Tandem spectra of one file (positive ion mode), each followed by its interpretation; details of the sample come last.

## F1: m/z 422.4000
peak_list = [(81.0702,29,"C6H9+"),(83.0856,7,"C6H11+"),(84.0809,7,"C5H10N+"),(89.0598,3),(95.0495,3),(95.0857,8,"C7H11+"),(97.1010,2),(98.0965,5,"C6H12N+"),(109.0648,4),(111.0805,3),(112.0758,68,"C6H10NO+"),(121.1013,4,"C9H13+"),(123.1169,19,"C9H15+"),(126.0915,20,"C7H12NO+"),(135.1171,3),(140.1070,21,"C8H14NO+"),(140.1435,81,"C9H18N+"),(141.0910,4,"C8H13O2+"),(149.1322,3),(156.1385,6,"C9H18NO+"),(157.1423,6),(158.1178,83,"C8H16NO2+"),(158.1542,100,"C9H20NO+"),(215.1422,2),(282.2794,3),(377.2873,2),(404.3894,8,"C27H50NO+ (H2O lost)")]
What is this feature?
Composition C27H52NO2+; not identified further. tR 11.8 min.

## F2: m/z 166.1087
peak_list = [(124.0871,26,"C6H10N3+ (CH2N2 lost)"),(125.0823,100,"C5H9N4+ (C2H3N lost)"),(149.0821,17,"C7H9N4+ (NH3 lost)"),(166.1090,31,"precursor")]
Annotation?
Composition C7H12N5+; not identified further. tR 12.1 min.

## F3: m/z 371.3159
peak_list = [(83.0494,7),(101.0598,59,"C5H9O2+"),(111.0442,52,"C6H7O2+"),(129.0547,87,"C6H9O3+"),(147.0653,100,"C6H11O4+")]
Identity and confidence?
[M+H]+ of C22H42O4. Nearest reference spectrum Di(2-ethylhexyl) adipate, CCCCC(CC)COC(=O)CCCCC(=O)OCC(CC)CCCC; the fit is partial, so an isomer is as likely. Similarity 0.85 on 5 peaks. tR 12.0 min.

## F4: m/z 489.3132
peak_list = [(81.0702,4),(89.0597,6),(93.0698,2),(99.0441,3),(128.0708,2),(133.0863,2),(210.1853,3),(265.0624,37,"C13H14O4P+"),(321.1254,48,"C17H22O4P+"),(360.2095,3),(377.1880,100,"C21H30O4P+"),(392.3452,3),(433.2504,34,"C25H38O4P+ (C4H8 lost)"),(489.3122,6,"precursor")]
What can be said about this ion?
C29H46O4P+; most likely C29H45O4P as [M+H]+. No structure assigned. tR 12.1 min.
Structure candidates for C29H45O4P [M+H]+, most likely first: bis(2,4-ditert-butylphenyl) methyl phosphate, COP(=O)(Oc1ccc(C(C)(C)C)cc1C(C)(C)C)Oc1ccc(C(C)(C)C)cc1C(C)(C)C 30% | Cc1cc(C(C)(C)C)c(OP(=O)(O)Oc2ccc(C(C)(C)C)cc2C(C)(C)C)c(C(C)(C)C)c1 (in silico) 8% | not listed 62%

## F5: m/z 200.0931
peak_list = [(77.0135,3),(81.0449,5,"C4H5N2+"),(81.0700,9),(85.0648,3),(88.0760,3),(91.0541,3),(95.0856,5),(105.0446,4),(109.0397,27),(118.0401,50,"C6H4N3+ (C4H6N2 lost)"),(120.0555,5,"C6H6N3+ (C4H4N2 lost)"),(122.0716,5,"C6H8N3+ (C4H2N2 lost)"),(132.0557,15,"C7H6N3+ (C3H4N2 lost)"),(133.0635,27,"C7H7N3+•"),(136.0507,77),(146.0713,4),(147.1169,2),(150.0660,3),(154.1227,5),(159.0667,75,"C8H7N4+ (C2H3N lost)"),(160.0745,100,"C8H8N4+•"),(168.1389,5),(171.1816,3),(173.0820,9,"C9H9N4+ (HCN lost)"),(177.0769,4),(182.1540,14),(200.0930,75,"precursor")]
Identity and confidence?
Composition C10H10N5+; not identified further. tR 11.9 min.

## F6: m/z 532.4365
peak_list = [(79.0548,5,"C6H7+"),(81.0701,40,"C6H9+"),(83.0860,5,"C6H11+"),(89.0598,11),(91.0543,9,"C7H7+"),(93.0700,58,"C7H9+"),(95.0856,38,"C7H11+"),(105.0703,5,"C8H9+"),(107.0856,15,"C8H11+"),(109.1016,8,"C8H13+"),(110.0969,7,"C7H12N+"),(111.1171,5,"C8H15+"),(121.0651,5,"C8H9O+"),(133.0862,8),(133.1013,45,"C10H13+"),(135.1169,39,"C10H15+"),(137.1326,14,"C10H17+"),(140.1071,19,"C8H14NO+"),(147.1175,5,"C11H15+"),(150.1285,7,"C10H16N+"),(151.1119,54,"C10H15O+"),(153.1274,9,"C10H17O+"),(158.1178,9,"C8H16NO2+"),(165.0921,5,"C10H13O2+"),(168.1384,26,"C10H18NO+"),(170.1540,21,"C10H20NO+"),(175.1487,13,"C13H19+"),(193.1596,8,"C13H21O+"),(211.1702,5,"C13H23O2+"),(226.1816,8),(228.1960,52,"C13H26NO2+"),(251.1642,4,"C15H23O3+"),(360.2901,21,"C23H38NO2+"),(378.3007,100,"C23H40NO3+"),(396.3109,35,"C23H42NO4+"),(532.4413,7,"precursor")]
Which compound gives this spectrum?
Composition C33H58NO4+; not identified further. tR 11.9 min.

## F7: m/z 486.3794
peak_list = [(81.0701,31,"C6H9+"),(83.0858,13,"C6H11+"),(85.0649,18,"C5H9O+"),(91.0544,9,"C7H7+"),(93.0700,14,"C7H9+"),(95.0493,8,"C6H7O+"),(95.0857,39,"C7H11+"),(97.0649,8,"C6H9O+"),(97.1013,10,"C7H13+"),(99.0442,8,"C5H7O2+"),(105.0700,8,"C8H9+"),(107.0856,17,"C8H11+"),(109.1014,21,"C8H13+"),(111.0807,14,"C7H11O+"),(111.1170,8,"C8H15+"),(113.0598,44,"C6H9O2+"),(113.0961,10,"C7H13O+"),(119.0856,11,"C9H11+"),(123.1170,9,"C9H15+"),(125.0961,12,"C8H13O+"),(131.0705,13,"C6H11O3+"),(133.1016,10,"C10H13+"),(135.0805,8,"C9H11O+"),(135.1170,38,"C10H15+"),(137.1329,19,"C10H17+"),(151.1119,9,"C10H15O+"),(153.1274,68,"C10H17O+"),(171.1382,63,"C10H19O2+"),(173.1182,8,"C9H17O3+"),(189.1124,9,"C9H17O4+"),(237.1856,23,"C15H25O2+"),(243.1967,9),(265.1804,18,"C16H25O3+"),(283.1909,100,"C16H27O4+"),(289.2164,9),(315.2168,67,"C17H31O5+")]
What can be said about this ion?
Composition C27H52NO6+; not identified further. tR 11.8 min.

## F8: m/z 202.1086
peak_list = [(79.0293,10,"C4H3N2+"),(93.0449,9,"C5H5N2+"),(95.0605,2),(120.0558,23,"C6H6N3+ (C4H6N2 lost)"),(121.0636,5),(129.1469,3),(134.0714,6,"C7H8N3+ (C3H4N2 lost)"),(150.0664,3),(161.0824,100,"C8H9N4+ (C2H3N lost)"),(162.0900,4),(175.0978,6,"C9H11N4+ (HCN lost)"),(179.0929,20),(202.1088,44,"precursor")]
What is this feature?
Composition C10H12N5+; not identified further. tR 12.1 min.

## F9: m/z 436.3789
peak_list = [(81.0701,2),(95.0856,28,"C7H11+"),(97.1012,8,"C7H13+"),(112.1121,20,"C7H14N+"),(123.0805,3),(140.1071,43,"C8H14NO+"),(154.1229,3),(172.1333,100,"C9H18NO2+"),(436.3795,2,"precursor")]
Identity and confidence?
Composition C27H50NO3+; not identified further. tR 11.9 min.

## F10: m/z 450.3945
peak_list = [(95.0856,3),(109.1013,12,"C8H13+"),(119.0855,3),(137.0962,4),(154.1227,69,"C9H16NO+"),(186.1489,100,"C10H20NO2+"),(418.3678,2),(450.3957,3,"precursor")]
What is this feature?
Composition C28H52NO3+; not identified further. Class: Fatty Acyls. tR 12.1 min.

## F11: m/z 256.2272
peak_list = [(79.0544,9,"C6H7+"),(81.0701,76,"C6H9+"),(83.0857,49,"C6H11+"),(85.0649,7,"C5H9O+"),(91.0543,7,"C7H7+"),(93.0700,15,"C7H9+"),(95.0856,100,"C7H11+"),(97.0650,7,"C6H9O+"),(97.1013,72,"C7H13+"),(99.0807,7,"C6H11O+"),(105.0698,6,"C8H9+"),(107.0856,18,"C8H11+"),(109.1013,55,"C8H13+"),(111.1169,34,"C8H15+"),(119.0856,16,"C9H11+"),(121.1013,40,"C9H13+"),(123.0807,6,"C8H11O+"),(123.1169,31,"C9H15+"),(125.0963,13,"C8H13O+"),(125.1323,6,"C9H17+"),(133.1012,23,"C10H13+"),(135.1168,16,"C10H15+"),(137.0961,10,"C9H13O+"),(137.1325,18,"C10H17+"),(139.1119,21,"C9H15O+"),(147.1170,28),(151.1118,14),(161.1328,13,"C12H17+ (C3H13NO2 lost)"),(165.1275,17),(179.1435,6,"C12H19O+ (C3H11NO lost)"),(179.1797,9,"C13H23+ (C2H7NO2 lost)"),(203.1797,69,"C15H23+ (2 H2O + NH3 lost)"),(221.1903,46,"C15H25O+ (H2O + NH3 lost)"),(238.2161,6,"C15H28NO+ (H2O lost)"),(239.2008,15,"C15H27O2+ (NH3 lost)"),(256.2278,32,"precursor")]
What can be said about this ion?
Composition C15H30NO2+; not identified further. tR 11.8 min.

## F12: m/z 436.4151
peak_list = [(81.0701,9,"C6H9+"),(95.0856,14,"C7H11+"),(97.1016,2),(112.0755,4,"C6H10NO+"),(137.1326,3),(140.1071,8,"C8H14NO+"),(154.1227,3),(154.1592,14,"C10H20N+"),(172.1336,22,"C9H18NO2+"),(172.1698,100,"C10H22NO+"),(418.4047,3),(436.4169,11,"precursor")]
Annotation?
Composition C28H54NO2+; not identified further. tR 12.0 min.

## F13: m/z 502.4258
peak_list = [(80.0497,15,"C5H6N+"),(81.0701,32,"C6H9+"),(85.0649,6,"C5H9O+"),(89.0598,12),(93.0699,16,"C7H9+"),(94.0652,100,"C6H8N+"),(95.0492,36,"C6H7O+"),(95.0856,35,"C7H11+"),(106.0653,7,"C7H8N+"),(107.0856,7,"C8H11+"),(109.1013,12,"C8H13+"),(112.0758,34,"C6H10NO+"),(119.0857,19,"C9H11+"),(121.1012,16,"C9H13+"),(133.1011,6,"C10H13+"),(135.1168,9,"C10H15+"),(137.0963,22,"C9H13O+"),(137.1326,32,"C10H17+"),(145.1012,11,"C11H13+"),(145.1222,8,"C8H17O2+"),(153.1281,7,"C10H17O+"),(154.1225,10,"C9H16NO+"),(159.1166,6,"C12H15+"),(161.1324,8,"C12H17+"),(162.1280,6,"C11H16N+"),(163.1333,8,"C8H19O3+"),(164.1074,6,"C10H14NO+"),(185.1327,22,"C14H17+"),(202.1594,9,"C14H20N+"),(203.1434,26,"C14H19O+"),(220.1698,99,"C14H22NO+"),(221.1540,18,"C14H21O2+"),(238.1808,14,"C14H24NO2+"),(282.2784,7,"C18H36NO+"),(291.2321,15,"C19H31O2+"),(376.3226,7)]
Best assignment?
Composition C32H56NO3+; not identified further. tR 12.0 min.

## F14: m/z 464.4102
peak_list = [(81.0701,7,"C6H9+"),(83.0857,3),(84.0809,2),(91.0544,7,"C7H7+"),(93.0700,100,"C7H9+"),(95.0493,4),(95.0856,4,"C7H11+"),(97.1011,2),(105.0700,8,"C8H9+"),(107.0856,4),(109.1015,3),(111.1171,2),(121.1013,4,"C9H13+"),(123.1169,2),(125.0963,9,"C8H13O+"),(133.1013,73,"C10H13+"),(135.1170,3),(147.1170,3),(150.1282,4),(151.1119,41,"C10H15O+"),(165.1274,4),(168.1384,6,"C10H18NO+"),(182.1542,72,"C11H20NO+"),(200.1647,71,"C11H22NO2+"),(265.2534,2),(282.2795,11,"C18H36NO+"),(446.3999,6,"C29H52NO2+ (H2O lost)"),(464.4156,2,"precursor")]
Annotation?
C29H54NO3+; most likely C29H53NO3 as [M+H]+. No structure assigned. tR 11.8 min.

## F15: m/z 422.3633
peak_list = [(81.0701,22,"C6H9+"),(83.0857,4),(84.0809,3),(95.0854,5,"C7H11+"),(98.0967,4),(109.1014,2),(111.0805,2),(112.0758,28,"C6H10NO+"),(121.1011,3),(123.1168,7,"C9H15+"),(126.0915,13,"C7H12NO+"),(140.1071,10,"C8H14NO+"),(140.1434,30,"C9H18N+"),(156.1386,4,"C9H18NO+"),(157.1419,3),(158.1178,46,"C8H16NO2+"),(158.1541,100,"C9H20NO+"),(404.3890,5)]
Which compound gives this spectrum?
C26H48NO3+; most likely C26H47NO3 as [M+H]+. No structure assigned. tR 11.8 min.

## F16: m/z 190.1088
peak_list = [(80.0497,10,"C5H6N+"),(81.0451,3),(85.0398,7),(107.0607,5,"C6H7N2+ (C3H5N3 lost)"),(108.0561,9,"C5H6N3+ (C4H6N2 lost)"),(108.0639,3),(110.0717,2),(122.0712,5,"C6H8N3+ (C3H4N2 lost)"),(124.0871,8,"C6H10N3+ (C3H2N2 lost)"),(132.0561,3),(147.0664,2),(148.0868,6,"C8H10N3+ (CH2N2 lost)"),(148.9958,2),(149.0237,3),(149.0822,100,"C7H9N4+ (C2H3N lost)"),(150.0900,4),(163.0978,3),(167.0069,4),(173.0822,10,"C9H9N4+ (NH3 lost)"),(190.1080,22,"precursor")]
Identity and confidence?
Composition C9H12N5+; not identified further. tR 11.9 min.

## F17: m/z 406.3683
peak_list = [(81.0702,6,"C6H9+"),(91.0543,7,"C7H7+"),(93.0700,100,"C7H9+"),(95.0493,3),(98.0965,4),(105.0700,6,"C8H9+"),(107.0856,5,"C8H11+"),(109.1011,4,"C8H13+"),(110.0965,16,"C7H12N+"),(124.1124,3),(125.0962,3),(133.1013,90,"C10H13+"),(142.1228,15,"C8H16NO+"),(142.1593,2),(150.1279,15,"C10H16N+"),(151.1119,68,"C10H15O+"),(168.1385,28,"C10H18NO+"),(227.1799,2),(256.2638,81,"C16H34NO+"),(406.3666,12,"precursor")]
What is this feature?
Composition C26H48NO2+; not identified further. tR 11.8 min.

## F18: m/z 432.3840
peak_list = [(81.0701,7,"C6H9+"),(83.0857,4),(91.0543,7,"C7H7+"),(93.0699,100,"C7H9+"),(95.0491,4),(95.0855,3),(97.1012,4),(98.0965,5,"C6H12N+"),(105.0699,6,"C8H9+"),(107.0856,4,"C8H11+"),(109.1012,4),(110.0965,17,"C7H12N+"),(111.1168,2),(121.1012,2),(133.1012,80,"C10H13+"),(135.1168,3),(149.1326,2),(150.1279,13,"C10H16N+"),(151.1118,57,"C10H15O+"),(168.1384,28,"C10H18NO+"),(247.2421,4),(265.2528,4),(282.2793,14,"C18H36NO+"),(432.3841,6,"precursor")]
Best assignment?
Composition C28H50NO2+; not identified further. tR 11.8 min.

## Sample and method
Source given for the study: environmental samples
Mass spectrometer: Q Exactive
Study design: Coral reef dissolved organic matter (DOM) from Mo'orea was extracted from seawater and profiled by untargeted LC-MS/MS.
Method: Q Exactive LC-MS/MS, PPL extract
Setting: coral reef, Mo'orea
Material: seawater DOM (PPL extract)
Title: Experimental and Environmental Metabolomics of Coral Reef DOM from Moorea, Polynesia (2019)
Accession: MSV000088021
